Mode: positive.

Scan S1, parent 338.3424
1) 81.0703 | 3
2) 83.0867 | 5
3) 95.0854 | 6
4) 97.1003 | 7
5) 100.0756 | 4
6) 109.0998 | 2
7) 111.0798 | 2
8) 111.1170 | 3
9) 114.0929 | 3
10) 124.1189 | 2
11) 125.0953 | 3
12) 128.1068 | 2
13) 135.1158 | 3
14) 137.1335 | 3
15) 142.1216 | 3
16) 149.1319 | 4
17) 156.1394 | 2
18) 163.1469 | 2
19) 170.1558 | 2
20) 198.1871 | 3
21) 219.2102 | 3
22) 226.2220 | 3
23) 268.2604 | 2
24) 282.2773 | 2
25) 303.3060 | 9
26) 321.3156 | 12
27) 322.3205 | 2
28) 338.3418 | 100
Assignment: Likely formula C22H43NO ([M+H]+, ion C22H44NO+). Class: Fatty Acyls. Retention 504 s.
Assigned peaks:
- 81.0703 C6H9+
- 95.0854 C7H11+
- 97.1003 C7H13+
- 100.0756 C5H10NO+
- 111.0798 C7H11O+
- 111.1170 C8H15+
- 125.0953 C8H13O+
- 128.1068 C7H14NO+
- 137.1335 C10H17+
- 149.1319 C11H17+ (loss of C11H27NO)
- 156.1394 C9H18NO+ (loss of C13H26)
- 303.3060 C22H39+ (loss of H2O + NH3)
- 321.3156 C22H41O+ (loss of NH3)
- 338.3418 precursor

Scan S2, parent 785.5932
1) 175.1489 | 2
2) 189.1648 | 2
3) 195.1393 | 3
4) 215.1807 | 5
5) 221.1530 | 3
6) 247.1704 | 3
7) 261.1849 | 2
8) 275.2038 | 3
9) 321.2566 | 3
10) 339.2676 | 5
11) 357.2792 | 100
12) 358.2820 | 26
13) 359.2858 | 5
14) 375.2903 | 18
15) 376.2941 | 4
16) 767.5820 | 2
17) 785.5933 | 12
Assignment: Ion formula C48H81O8+; adduct and structure open. Class: Steroids and steroid derivatives. Retention 328 s.
Assigned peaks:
- 215.1807 C16H23+
- 339.2676 C24H35O+
- 357.2792 C24H37O2+
- 375.2903 C24H39O3+
- 785.5933 precursor

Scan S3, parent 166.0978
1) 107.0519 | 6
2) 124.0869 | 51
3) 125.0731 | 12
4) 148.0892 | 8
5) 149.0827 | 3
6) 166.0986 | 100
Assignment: Likely formula C8H11N3O ([M+H]+, ion C8H12N3O+). Retention 493 s.
Chance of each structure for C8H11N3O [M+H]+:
- CC(=O)Nc1cc(C)cc(N)n1 (in silico), p=9%
- CC(=O)Nc1nc(N)ccc1C (in silico), p=4%
- CC(=O)Nc1ccc(C)c(N)n1 (in silico), p=3%
- something else, p=84%
Assigned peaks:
- 124.0869 C6H10N3+ (loss of C2H2O)
- 166.0986 precursor

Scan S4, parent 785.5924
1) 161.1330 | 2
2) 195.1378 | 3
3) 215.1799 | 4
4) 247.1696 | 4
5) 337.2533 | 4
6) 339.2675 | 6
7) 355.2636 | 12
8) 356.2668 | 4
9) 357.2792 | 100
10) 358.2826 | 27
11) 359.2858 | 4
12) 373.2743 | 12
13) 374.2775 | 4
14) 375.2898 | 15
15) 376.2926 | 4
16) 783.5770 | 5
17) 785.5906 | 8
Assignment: Ion formula C48H81O8+; adduct and structure open. Class: Steroids and steroid derivatives. Retention 330 s.
Assigned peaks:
- 337.2533 C24H33O+
- 339.2675 C24H35O+
- 355.2636 C24H35O2+
- 357.2792 C24H37O2+
- 373.2743 C24H37O3+
- 375.2898 C24H39O3+
- 785.5906 precursor

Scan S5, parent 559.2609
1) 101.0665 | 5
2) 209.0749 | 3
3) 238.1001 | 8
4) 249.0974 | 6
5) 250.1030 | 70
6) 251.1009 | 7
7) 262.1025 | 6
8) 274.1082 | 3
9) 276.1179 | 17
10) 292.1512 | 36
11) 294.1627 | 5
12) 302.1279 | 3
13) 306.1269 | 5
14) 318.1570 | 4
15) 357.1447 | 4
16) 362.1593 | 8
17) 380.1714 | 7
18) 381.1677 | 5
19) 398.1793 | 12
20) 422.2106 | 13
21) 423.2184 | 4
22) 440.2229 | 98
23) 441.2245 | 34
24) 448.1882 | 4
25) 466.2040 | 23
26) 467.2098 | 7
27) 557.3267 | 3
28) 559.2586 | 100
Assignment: Ion formula C33H36FN2O5+; adduct and structure open. Class: Pyrroles. Retention 323 s.
Assigned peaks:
- 250.1030 C17H13FN+
- 262.1025 C18H13FN+
- 276.1179 C19H15FN+
- 292.1512 C20H19FN+
- 398.1793 C26H23FN2O+•
- 422.2106 C29H28NO2+ (loss of C4H8FNO3)
- 559.2586 precursor

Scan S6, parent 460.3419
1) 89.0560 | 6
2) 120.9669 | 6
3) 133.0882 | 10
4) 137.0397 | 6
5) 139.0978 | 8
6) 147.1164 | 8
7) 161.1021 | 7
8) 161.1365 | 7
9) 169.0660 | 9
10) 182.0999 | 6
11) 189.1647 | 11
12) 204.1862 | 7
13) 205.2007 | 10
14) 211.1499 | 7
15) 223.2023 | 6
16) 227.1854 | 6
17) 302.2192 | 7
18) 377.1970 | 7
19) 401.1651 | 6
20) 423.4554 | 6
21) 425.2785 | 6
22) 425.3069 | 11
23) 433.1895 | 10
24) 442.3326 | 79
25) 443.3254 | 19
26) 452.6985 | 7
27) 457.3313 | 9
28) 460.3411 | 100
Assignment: Ion formula C28H46NO4+; adduct and structure open. Retention 359 s.
Assigned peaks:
- 147.1164 C11H15+
- 169.0660 C12H9O+
- 189.1647 C14H21+
- 425.3069 C28H41O3+ (loss of H2O + NH3)
- 442.3326 C28H44NO3+ (loss of H2O)
- 460.3411 precursor

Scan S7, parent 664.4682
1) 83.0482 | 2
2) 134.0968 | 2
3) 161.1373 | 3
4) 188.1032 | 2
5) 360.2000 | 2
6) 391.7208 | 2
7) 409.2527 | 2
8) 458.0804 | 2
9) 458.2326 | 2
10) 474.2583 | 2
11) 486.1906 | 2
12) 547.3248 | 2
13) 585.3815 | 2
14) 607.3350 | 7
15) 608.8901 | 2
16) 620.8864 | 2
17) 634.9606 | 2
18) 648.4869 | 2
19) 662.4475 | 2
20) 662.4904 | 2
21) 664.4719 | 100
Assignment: Unassigned. Retention 416 s.

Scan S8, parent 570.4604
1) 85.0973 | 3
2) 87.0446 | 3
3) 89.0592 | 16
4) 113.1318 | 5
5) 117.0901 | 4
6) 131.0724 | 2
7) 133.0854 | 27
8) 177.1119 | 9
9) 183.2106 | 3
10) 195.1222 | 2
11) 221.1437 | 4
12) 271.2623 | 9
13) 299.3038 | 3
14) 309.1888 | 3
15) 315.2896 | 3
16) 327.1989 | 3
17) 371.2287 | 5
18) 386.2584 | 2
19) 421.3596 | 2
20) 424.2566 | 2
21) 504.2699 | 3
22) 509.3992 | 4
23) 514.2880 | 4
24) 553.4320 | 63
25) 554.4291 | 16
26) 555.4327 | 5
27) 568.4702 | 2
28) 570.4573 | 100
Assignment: Ion formula C29H64NO9+; adduct and structure open. Class: Organooxygen compounds. Retention 419 s.
Assigned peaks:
- 87.0446 C4H7O2+
- 89.0592 C4H9O2+
- 113.1318 C8H17+
- 133.0854 C6H13O3+
- 177.1119 C8H17O4+
- 183.2106 C13H27+
- 271.2623 C17H35O2+
- 371.2287 C16H35O9+ (loss of C13H29N)
- 553.4320 C29H61O9+ (loss of NH3)
- 554.4291 C28H60NO9+ (loss of CH4)
- 570.4573 precursor

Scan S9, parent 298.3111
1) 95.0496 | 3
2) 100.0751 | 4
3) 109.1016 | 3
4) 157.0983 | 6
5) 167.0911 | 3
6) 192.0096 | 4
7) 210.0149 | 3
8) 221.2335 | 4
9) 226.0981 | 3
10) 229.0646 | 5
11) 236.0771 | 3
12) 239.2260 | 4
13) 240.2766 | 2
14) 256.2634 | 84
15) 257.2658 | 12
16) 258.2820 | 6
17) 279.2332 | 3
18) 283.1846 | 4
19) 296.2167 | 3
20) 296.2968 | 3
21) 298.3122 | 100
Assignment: Likely formula C19H39NO ([M+H]+, ion C19H40NO+). Class: Fatty Acyls. Retention 479 s.
Chance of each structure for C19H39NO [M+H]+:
- Palmitoylisopropylamide, CCCCCCCCCCCCCCCC(=O)NC(C)C, p=30%
- Hexadecanoic acid propylamide, CCCCCCCCCCCCCCCC(=O)NCCC, p=3%
- something else, p=67%
Assigned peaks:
- 100.0751 C5H10NO+ (loss of C14H30)
- 256.2634 C16H34NO+ (loss of C3H6)
- 298.3122 precursor

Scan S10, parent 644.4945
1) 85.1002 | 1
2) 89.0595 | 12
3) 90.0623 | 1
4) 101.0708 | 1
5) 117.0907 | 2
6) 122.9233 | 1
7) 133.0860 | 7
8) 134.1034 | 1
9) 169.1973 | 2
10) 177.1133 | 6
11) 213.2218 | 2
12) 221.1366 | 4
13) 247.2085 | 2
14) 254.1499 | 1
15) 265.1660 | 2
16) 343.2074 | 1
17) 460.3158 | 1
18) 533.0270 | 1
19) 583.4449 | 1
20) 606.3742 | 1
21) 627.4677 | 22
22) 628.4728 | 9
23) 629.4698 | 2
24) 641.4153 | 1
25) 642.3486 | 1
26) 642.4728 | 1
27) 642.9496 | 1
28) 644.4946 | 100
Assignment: Likely formula C32H66O11 ([M+NH4]+, ion C32H70NO11+). Class: Organooxygen compounds. Retention 396 s.
Chance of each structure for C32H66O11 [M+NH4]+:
- CCCCCCCCCCCCOCCOCCOCCOCCOCCOCCOCCOCCOCCOCCO, p=51%
- something else, p=49%
Assigned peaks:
- 89.0595 C4H9O2+
- 117.0907 C6H13O2+
- 133.0860 C6H13O3+
- 177.1133 C8H17O4+
- 213.2218 C14H29O+
- 265.1660 C12H25O6+
- 583.4449 C30H63O10+ (loss of C2H7NO)
- 627.4677 C32H67O11+ (loss of NH3)
- 644.4946 precursor

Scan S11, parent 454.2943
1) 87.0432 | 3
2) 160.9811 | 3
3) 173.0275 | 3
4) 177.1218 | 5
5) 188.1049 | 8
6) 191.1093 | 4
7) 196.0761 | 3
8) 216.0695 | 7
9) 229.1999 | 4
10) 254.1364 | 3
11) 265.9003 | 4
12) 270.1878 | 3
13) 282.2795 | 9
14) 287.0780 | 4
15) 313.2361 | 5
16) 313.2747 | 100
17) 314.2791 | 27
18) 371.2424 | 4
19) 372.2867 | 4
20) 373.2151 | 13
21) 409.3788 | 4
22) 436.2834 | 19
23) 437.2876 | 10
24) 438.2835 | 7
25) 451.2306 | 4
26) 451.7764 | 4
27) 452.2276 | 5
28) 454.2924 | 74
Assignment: Lipid: LPE 16:0 (C21H44NO7P, [M+H]+). Retention 355 s.
Assigned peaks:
- 282.2795 C18H36NO+ (loss of C3H9O6P)
- 313.2361 C18H33O4+ (loss of C3H12NO3P)
- 313.2747 C19H37O3+ (loss of C2H8NO4P)
- 373.2151 C19H34O5P+ (loss of C2H11NO2)
- 436.2834 C21H43NO6P+ (loss of H2O)
- 454.2924 precursor

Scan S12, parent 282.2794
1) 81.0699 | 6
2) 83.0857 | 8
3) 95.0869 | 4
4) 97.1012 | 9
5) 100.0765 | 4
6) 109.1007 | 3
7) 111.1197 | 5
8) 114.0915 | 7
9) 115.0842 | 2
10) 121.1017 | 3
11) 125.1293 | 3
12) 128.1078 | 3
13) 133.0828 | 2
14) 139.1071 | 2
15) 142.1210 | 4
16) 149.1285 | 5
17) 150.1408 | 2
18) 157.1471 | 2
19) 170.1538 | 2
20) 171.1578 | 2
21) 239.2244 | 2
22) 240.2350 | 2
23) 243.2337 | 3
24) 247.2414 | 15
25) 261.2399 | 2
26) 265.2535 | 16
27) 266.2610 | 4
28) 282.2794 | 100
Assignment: Ion formula C18H36NO+; adduct and structure open. Retention 435 s.
Assigned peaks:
- 81.0699 C6H9+
- 83.0857 C6H11+ (loss of C12H25NO)
- 97.1012 C7H13+ (loss of C11H23NO)
- 100.0765 C5H10NO+ (loss of C13H26)
- 109.1007 C8H13+ (loss of C10H23NO)
- 114.0915 C6H12NO+ (loss of C12H24)
- 121.1017 C9H13+ (loss of C9H23NO)
- 128.1078 C7H14NO+ (loss of C11H22)
- 170.1538 C10H20NO+ (loss of C8H16)
- 247.2414 C18H31+ (loss of H2O + NH3)
- 265.2535 C18H33O+ (loss of NH3)
- 282.2794 precursor

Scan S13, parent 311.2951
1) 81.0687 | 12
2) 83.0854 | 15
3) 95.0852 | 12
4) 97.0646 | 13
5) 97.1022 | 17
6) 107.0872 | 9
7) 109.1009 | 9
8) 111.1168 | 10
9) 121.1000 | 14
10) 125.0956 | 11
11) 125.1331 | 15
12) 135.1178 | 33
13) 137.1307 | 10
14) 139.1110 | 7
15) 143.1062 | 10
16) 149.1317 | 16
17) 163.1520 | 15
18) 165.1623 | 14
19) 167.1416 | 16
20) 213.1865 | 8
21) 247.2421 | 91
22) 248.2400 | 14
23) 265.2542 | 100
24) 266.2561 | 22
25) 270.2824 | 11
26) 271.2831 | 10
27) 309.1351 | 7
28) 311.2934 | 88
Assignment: Likely formula C20H38O2 ([M+H]+, ion C20H39O2+). Class: Fatty Acyls. Retention 459 s.
Assigned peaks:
- 83.0854 C6H11+
- 95.0852 C7H11+
- 97.0646 C6H9O+
- 97.1022 C7H13+
- 109.1009 C8H13+
- 111.1168 C8H15+
- 125.0956 C8H13O+ (loss of C12H26O)
- 125.1331 C9H17+ (loss of C11H22O2)
- 135.1178 C10H15+ (loss of C10H24O2)
- 139.1110 C9H15O+ (loss of C11H24O)
- 143.1062 C8H15O2+ (loss of C12H24)
- 149.1317 C11H17+ (loss of C9H22O2)
- 247.2421 C18H31+ (loss of C2H8O2)
- 265.2542 C18H33O+ (loss of C2H6O)
- 311.2934 precursor

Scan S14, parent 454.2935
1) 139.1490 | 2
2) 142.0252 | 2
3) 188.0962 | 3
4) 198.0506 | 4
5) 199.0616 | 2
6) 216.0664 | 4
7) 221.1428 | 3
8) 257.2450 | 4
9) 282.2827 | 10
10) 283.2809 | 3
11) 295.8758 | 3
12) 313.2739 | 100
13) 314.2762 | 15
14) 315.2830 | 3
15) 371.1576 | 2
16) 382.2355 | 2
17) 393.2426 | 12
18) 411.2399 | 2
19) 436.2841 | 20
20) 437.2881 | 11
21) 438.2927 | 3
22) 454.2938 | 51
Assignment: Level 3: LPE 16:0 | C21H44NO7P | [M+H]+. Retention 355 s.
Assigned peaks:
- 313.2739 C19H37O3+ (loss of C2H8NO4P)
- 393.2426 C19H38O6P+ (loss of C2H7NO)
- 436.2841 C21H43NO6P+ (loss of H2O)
- 454.2938 precursor

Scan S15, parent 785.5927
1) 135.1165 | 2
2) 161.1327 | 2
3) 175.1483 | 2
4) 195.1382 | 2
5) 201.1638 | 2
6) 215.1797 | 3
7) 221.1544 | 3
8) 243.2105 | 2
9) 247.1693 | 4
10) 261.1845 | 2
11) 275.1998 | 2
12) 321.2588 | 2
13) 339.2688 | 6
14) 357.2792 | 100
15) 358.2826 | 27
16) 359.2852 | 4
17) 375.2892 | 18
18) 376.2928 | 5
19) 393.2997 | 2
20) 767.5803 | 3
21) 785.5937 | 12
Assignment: Ion formula C48H81O8+; adduct and structure open. Class: Steroids and steroid derivatives. Retention 329 s.
Assigned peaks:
- 247.1693 C16H23O2+
- 339.2688 C24H35O+
- 357.2792 C24H37O2+
- 375.2892 C24H39O3+
- 785.5937 precursor

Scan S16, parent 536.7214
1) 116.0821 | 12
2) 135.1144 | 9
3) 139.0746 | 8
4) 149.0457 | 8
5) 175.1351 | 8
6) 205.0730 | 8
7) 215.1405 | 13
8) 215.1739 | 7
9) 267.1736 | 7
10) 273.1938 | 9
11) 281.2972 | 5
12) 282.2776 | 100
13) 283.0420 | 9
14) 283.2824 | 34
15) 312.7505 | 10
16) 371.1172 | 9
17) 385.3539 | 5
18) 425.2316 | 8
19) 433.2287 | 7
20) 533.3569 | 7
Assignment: Not annotated. Retention 516 s.

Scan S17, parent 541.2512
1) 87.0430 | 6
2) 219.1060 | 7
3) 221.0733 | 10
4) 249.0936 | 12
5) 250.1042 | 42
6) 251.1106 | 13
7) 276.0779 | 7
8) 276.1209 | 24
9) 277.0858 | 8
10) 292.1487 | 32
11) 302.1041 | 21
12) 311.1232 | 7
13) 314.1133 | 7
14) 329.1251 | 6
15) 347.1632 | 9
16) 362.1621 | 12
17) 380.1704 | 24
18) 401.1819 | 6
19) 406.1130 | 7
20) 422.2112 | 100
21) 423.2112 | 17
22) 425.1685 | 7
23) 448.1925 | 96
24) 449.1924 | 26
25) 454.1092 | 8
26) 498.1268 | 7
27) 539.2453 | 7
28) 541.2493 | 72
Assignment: Ion formula C33H34FN2O4+; adduct and structure open. Class: Pyrroles. Retention 340 s.
Assigned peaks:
- 221.0733 C11H10FN2O2+
- 249.0936 C14H14FO3+
- 250.1042 C17H13FN+
- 251.1106 C17H14FN+•
- 277.0858 C18H13O3+
- 292.1487 C20H19FN+
- 302.1041 C19H14N2O2+•
- 311.1232 C23H16F+
- 347.1632 C23H23O3+ (loss of C10H11FN2O)
- 380.1704 C26H21FN2+•
- 423.2112 C30H28FO+ (loss of C3H6N2O3)
- 449.1924 C31H26FO2+ (loss of C2H8N2O2)

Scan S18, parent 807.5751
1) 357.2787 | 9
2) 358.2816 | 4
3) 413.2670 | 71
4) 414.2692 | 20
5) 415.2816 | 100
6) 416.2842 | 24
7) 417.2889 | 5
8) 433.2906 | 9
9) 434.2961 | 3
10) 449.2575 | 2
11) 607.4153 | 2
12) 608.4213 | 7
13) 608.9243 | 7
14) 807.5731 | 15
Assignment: Ion formula C48H80NaO8+; adduct and structure open. Class: Steroids and steroid derivatives. Retention 329 s.
Assigned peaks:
- 415.2816 C24H40NaO4+
- 807.5731 precursor

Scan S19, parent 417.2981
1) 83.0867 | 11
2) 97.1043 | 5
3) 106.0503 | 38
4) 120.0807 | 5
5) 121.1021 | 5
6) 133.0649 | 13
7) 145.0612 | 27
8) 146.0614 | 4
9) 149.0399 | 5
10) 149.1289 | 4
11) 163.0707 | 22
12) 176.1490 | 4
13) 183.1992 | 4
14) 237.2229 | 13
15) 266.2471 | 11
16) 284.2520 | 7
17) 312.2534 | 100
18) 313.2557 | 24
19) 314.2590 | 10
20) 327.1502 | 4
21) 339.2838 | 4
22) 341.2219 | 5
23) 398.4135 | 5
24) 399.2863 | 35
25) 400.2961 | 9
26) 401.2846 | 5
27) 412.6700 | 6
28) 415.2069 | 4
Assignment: Likely formula C21H40N2O6 ([M+H]+, ion C21H41N2O6+). Retention 346 s.
Chance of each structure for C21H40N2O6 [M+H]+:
- CCCCCCCCCCCCCC(O)CC(=O)NCC(=O)NC(CO)C(=O)O (in silico), p=20%
- CC(C)CCCCCCCCCCC(O)CC(=O)NCC(=O)NC(CO)C(=O)O (in silico), p=4%
- something else, p=76%
Assigned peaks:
- 106.0503 C3H8NO3+
- 120.0807 C8H10N+
- 121.1021 C9H13+
- 133.0649 C9H9O+
- 145.0612 C5H9N2O3+
- 149.1289 C6H17N2O2+
- 163.0707 C5H11N2O4+
- 237.2229 C16H29O+ (loss of C5H12N2O5)
- 266.2471 C17H32NO+ (loss of C4H9NO5)
- 312.2534 C18H34NO3+ (loss of C3H7NO3)
- 399.2863 C21H39N2O5+ (loss of H2O)

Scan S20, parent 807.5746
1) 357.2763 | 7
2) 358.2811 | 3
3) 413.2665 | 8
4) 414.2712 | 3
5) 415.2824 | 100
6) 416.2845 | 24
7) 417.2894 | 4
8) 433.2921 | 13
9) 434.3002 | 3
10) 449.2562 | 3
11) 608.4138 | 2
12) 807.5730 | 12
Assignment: Ion formula C48H80NaO8+; adduct and structure open. Class: Steroids and steroid derivatives. Retention 328 s.
Assigned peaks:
- 357.2763 C22H38NaO2+
- 413.2665 C24H38NaO4+
- 433.2921 C24H42NaO5+
- 807.5730 precursor

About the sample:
Organism or sample type: Homo sapiens
Instrument: maXis impact HD
Sample: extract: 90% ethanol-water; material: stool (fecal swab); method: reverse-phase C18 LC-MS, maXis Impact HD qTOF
Dataset: American Gut Phase 1 - Metabolomics
Accession: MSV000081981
